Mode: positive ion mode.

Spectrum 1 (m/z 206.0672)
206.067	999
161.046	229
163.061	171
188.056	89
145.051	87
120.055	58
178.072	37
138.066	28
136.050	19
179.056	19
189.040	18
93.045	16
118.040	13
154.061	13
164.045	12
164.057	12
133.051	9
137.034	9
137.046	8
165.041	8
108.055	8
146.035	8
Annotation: Level 3: related to the [M+H]+ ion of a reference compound, CCC(=O)c1cnc2[nH]c(N)nc(=O)c2n1, with -CH2 (-14.0157 Da). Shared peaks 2, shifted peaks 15. So [M+H]+ of C8H7N5O2. Treat the relationship as a lead only. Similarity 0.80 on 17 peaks. Retention 2.2 min.

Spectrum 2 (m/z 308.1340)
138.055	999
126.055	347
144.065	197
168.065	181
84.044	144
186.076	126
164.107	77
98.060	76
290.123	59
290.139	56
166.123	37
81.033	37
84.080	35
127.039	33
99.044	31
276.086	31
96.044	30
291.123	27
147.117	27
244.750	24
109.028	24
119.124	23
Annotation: C12H22NO8+; most likely C12H21NO8 as [M+H]+. No structure assigned. (p = 0.97). Retention 2.2 min.
Chance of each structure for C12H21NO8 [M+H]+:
- COC1OC(CO)C(O)C(OC(C)C(=O)O)C1NC(C)=O (0.47)
- not listed (0.53)

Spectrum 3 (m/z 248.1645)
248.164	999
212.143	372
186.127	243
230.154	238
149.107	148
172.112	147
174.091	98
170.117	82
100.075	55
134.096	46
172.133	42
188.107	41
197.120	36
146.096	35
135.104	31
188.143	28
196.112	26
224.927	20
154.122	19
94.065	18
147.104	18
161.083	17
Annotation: Ion formula C15H22NO2+; adduct and structure open. (p = 0.99). Retention 2.2 min.

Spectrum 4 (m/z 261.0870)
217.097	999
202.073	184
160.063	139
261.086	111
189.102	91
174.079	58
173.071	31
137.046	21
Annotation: C13H13N2O4+; most likely C13H12N2O4 as [M+H]+. No structure assigned. (p = 0.73). Retention 2.3 min.

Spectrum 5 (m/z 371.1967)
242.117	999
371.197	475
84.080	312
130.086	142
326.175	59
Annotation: Ion formula C21H27N2O4+; adduct and structure open. (p = 1.00). Retention 2.3 min.

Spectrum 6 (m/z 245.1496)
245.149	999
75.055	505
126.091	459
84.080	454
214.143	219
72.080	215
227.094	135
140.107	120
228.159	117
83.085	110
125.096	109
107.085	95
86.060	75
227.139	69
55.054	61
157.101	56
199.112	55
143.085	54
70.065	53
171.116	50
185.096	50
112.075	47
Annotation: C11H21N2O4+; most likely C11H20N2O4 as [M+H]+. No structure assigned. (p = 0.83). Retention 2.3 min.

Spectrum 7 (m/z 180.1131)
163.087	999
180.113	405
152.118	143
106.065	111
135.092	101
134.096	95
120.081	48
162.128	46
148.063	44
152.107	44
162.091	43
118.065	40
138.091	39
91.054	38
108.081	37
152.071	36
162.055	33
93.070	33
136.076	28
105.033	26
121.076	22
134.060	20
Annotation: Ion formula C9H14N3O+; adduct and structure open. (p = 0.99). Retention 2.3 min.

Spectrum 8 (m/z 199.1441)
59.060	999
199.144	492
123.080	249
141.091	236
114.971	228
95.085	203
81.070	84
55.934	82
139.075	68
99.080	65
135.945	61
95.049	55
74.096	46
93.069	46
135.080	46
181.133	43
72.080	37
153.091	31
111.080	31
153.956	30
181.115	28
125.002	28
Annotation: Ion formula C10H19N2O2+; adduct and structure open. (p = 0.99). Retention 2.3 min.

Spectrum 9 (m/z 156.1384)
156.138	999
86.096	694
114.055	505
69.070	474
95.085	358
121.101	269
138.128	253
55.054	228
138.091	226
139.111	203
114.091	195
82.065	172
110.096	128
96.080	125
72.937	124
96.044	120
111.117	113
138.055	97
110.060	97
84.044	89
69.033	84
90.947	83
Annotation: Ion formula C9H18NO+; adduct and structure open. (p = 1.00). Retention 2.3 min.

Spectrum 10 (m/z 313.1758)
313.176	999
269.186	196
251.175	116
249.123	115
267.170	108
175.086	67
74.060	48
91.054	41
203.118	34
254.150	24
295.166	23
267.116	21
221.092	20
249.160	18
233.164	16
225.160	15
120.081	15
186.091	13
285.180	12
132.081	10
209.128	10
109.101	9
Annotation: Ion formula probably C15H25N2O5+. (p = 0.79). Retention 2.4 min.

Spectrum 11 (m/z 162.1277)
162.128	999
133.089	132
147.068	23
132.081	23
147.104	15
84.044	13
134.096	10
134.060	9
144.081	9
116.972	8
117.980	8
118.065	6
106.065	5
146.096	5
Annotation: Ion formula C11H16N+; adduct and structure open. (p = 0.99). Retention 2.4 min.

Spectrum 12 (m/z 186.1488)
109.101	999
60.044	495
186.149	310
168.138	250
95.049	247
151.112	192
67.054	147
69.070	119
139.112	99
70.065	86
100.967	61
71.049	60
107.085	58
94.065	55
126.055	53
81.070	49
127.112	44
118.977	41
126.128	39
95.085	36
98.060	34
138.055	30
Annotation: Ion formula C10H20NO2+; adduct and structure open. (p = 1.00). Retention 2.4 min.

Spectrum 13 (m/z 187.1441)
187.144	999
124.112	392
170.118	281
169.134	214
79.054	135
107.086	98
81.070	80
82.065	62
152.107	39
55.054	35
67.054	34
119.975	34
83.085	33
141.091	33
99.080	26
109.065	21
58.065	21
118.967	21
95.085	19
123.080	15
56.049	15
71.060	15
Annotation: C9H19N2O2+; most likely C9H18N2O2 as [M+H]+. No structure assigned. (p = 0.93). Retention 2.4 min.
Chance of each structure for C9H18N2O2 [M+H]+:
- N=C(N)CCCCCCCC(=O)O (in silico) (0.12)
- 8-amino-8-imino-2-methyloctanoic acid, CC(CCCCCC(=N)N)C(=O)O (0.08)
- 2-amino-8-iminononanoic acid, CC(=N)CCCCCC(N)C(=O)O (0.06)
- 7-amino-2-ethyl-7-iminoheptanoic acid, CCC(CCCCC(=N)N)C(=O)O (0.04)
- 6-amino-6-imino-2-propylhexanoic acid, CCCC(CCCC(=N)N)C(=O)O (0.03)
- not listed (0.67)

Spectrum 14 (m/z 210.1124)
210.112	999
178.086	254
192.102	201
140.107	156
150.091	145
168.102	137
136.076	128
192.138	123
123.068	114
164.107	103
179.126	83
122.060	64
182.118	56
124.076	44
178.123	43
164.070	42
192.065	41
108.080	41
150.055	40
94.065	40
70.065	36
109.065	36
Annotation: Ion formula C11H16NO3+; adduct and structure open. (p = 0.99). Retention 2.5 min.

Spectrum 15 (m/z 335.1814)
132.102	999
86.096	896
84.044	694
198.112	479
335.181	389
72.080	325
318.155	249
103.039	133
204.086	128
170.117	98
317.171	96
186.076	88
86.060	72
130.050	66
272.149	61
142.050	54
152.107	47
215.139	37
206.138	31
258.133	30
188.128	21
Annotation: Ion formula C14H27N2O7+; adduct and structure open. (p = 0.99). Retention 2.5 min.

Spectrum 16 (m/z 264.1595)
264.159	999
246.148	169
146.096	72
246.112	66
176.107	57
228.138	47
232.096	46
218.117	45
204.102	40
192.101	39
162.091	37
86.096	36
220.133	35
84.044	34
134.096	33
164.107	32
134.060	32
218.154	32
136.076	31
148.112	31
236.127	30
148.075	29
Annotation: Ion formula C15H22NO3+; adduct and structure open. (p = 0.99). Retention 2.5 min.

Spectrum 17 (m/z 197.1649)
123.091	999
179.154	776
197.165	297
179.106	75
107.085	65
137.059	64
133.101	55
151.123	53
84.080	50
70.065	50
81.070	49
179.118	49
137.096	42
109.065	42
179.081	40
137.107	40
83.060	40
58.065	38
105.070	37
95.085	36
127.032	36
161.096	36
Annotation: Ion formula C11H21N2O+; adduct and structure open. (p = 1.00). Retention 2.6 min.

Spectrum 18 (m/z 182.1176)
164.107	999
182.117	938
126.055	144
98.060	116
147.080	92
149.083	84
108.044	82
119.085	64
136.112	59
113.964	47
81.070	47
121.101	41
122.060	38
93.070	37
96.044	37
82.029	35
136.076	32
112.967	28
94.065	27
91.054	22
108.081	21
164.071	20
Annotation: C10H16NO2+; most likely C10H15NO2 as [M+H]+. No structure assigned. (p = 0.93). Retention 2.6 min.

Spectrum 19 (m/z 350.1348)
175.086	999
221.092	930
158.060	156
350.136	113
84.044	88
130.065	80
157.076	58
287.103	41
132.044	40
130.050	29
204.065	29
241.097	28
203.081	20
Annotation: C16H20N3O6+; most likely C16H19N3O6 as [M+H]+. No structure assigned. (p = 0.99). Retention 2.6 min.
Chance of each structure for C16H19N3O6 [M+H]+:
- NC(CCC(=O)NC(CC1C(O)=Nc2ccccc21)C(=O)O)C(=O)O (in silico) (0.12)
- NC(CCC(=O)NC(Cc1c[nH]c2ccc(O)cc12)C(=O)O)C(=O)O (0.04)
- not listed (0.84)

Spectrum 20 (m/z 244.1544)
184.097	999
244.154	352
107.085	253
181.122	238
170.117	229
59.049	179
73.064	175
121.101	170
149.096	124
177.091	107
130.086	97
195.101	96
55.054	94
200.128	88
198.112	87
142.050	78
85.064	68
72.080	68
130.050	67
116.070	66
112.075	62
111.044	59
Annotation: Ion formula C12H22NO4+; adduct and structure open. (p = 0.93). Retention 2.6 min.

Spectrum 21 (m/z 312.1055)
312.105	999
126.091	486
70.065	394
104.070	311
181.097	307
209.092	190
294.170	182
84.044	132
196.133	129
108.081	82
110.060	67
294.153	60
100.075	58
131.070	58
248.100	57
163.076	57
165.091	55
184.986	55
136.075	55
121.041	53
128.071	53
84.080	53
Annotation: Ion formula C12H19NNaO7+; adduct and structure open. Another ion of the same compound would help confirm this. (p = 0.96). Retention 2.6 min.

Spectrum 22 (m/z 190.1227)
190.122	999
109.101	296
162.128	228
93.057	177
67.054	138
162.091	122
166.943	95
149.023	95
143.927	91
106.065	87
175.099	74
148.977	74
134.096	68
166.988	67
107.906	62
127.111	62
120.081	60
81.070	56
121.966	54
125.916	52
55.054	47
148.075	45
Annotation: Ion formula C12H16NO+; adduct and structure open. (p = 0.96). Retention 2.6 min.

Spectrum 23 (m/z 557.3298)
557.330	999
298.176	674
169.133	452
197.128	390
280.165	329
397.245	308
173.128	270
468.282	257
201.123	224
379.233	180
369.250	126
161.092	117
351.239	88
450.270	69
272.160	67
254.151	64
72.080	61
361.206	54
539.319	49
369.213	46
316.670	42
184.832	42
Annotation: C25H45N6O8+; most likely C25H44N6O8 as [M+H]+. No structure assigned. (p = 0.99). Retention 2.7 min.

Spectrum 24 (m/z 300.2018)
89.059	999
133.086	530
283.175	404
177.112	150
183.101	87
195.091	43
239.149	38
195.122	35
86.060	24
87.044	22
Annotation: [M+NH4]+ of C12H26O7: Hexaethylene glycol, OCCOCCOCCOCCOCCOCCO. (p = 0.94). Retention 2.7 min.
Chance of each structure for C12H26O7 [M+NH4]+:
- Hexaethylene glycol, OCCOCCOCCOCCOCCOCCO (0.94)
- not listed (0.06)

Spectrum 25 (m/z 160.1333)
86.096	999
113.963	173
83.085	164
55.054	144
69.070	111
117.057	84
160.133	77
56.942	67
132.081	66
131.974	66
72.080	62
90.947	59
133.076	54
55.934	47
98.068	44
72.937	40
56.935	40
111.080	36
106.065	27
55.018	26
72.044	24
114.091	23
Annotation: Ion formula C8H18NO2+; adduct and structure open. (p = 1.00). Retention 2.7 min.

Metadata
Instrument: Orbitrap Fusion Lumos
This injection: material: algal extract; method: positive mode, MS2, Orbitrap Fusion Lumos
Project: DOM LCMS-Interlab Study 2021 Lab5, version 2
